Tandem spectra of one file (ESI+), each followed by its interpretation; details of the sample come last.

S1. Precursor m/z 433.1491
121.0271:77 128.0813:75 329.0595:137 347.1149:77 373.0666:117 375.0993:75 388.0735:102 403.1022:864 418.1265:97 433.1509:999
Ion C22H25O9+, likely [M+H]+ of C22H24O9; structure open. Elutes at 332 s.
Assigned peaks: m/z 121.0271 C7H5O2+; m/z 403.1022 C20H19O9+ (C2H6 lost); m/z 433.1509 C22H25O9+ precursor
Candidates for C22H24O9 [M+H]+, with the chance of each: Agecorynin C, COc1cc(OC)c(-c2cc(=O)c3c(OC)c(OC)c(OC)c(OC)c3o2)cc1OC: 0.11; COc1cc(-c2oc3c(OC)c(OC)cc(OC)c3c(=O)c2OC)cc(OC)c1OC: 0.04; none of these: 0.85

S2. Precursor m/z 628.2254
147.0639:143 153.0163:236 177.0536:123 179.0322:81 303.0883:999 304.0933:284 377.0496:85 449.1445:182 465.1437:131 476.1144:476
Ion formula C28H38NO15+; adduct and structure open. Elutes at 166 s.
Assigned peaks: m/z 147.0639 C6H11O4+; m/z 153.0163 C7H5O4+; m/z 177.0536 C10H9O3+; m/z 179.0322 C9H7O4+; m/z 377.0496 C17H13O10+

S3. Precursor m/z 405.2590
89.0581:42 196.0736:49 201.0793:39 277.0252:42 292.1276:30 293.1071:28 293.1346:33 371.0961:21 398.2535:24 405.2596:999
Ion formula C22H38NaO5+; adduct and structure open. Another ion of the same compound would help confirm this. Elutes at 492 s.
Assigned peaks: m/z 293.1346 C14H22NaO5+; m/z 405.2596 C22H38NaO5+ precursor

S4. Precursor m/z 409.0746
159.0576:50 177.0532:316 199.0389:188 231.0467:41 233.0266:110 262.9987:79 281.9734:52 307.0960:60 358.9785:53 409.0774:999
Best formula C19H15ClF2N2O4 as [M+H]+; not identified further. Elutes at 88 s.
Assigned peaks: m/z 177.0532 C10H9O3+; m/z 262.9987 C12H5ClFN2O2+; m/z 307.0960 C19H15O4+; m/z 409.0774 C19H16ClF2N2O4+ precursor

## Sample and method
Sample origin: Citrus sinensis
Instrument: maXis 4G
Study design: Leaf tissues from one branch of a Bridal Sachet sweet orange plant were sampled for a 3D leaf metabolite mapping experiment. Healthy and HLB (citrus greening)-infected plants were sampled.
Sample metadata: extract: ethanol (100%); material: leaf
Study: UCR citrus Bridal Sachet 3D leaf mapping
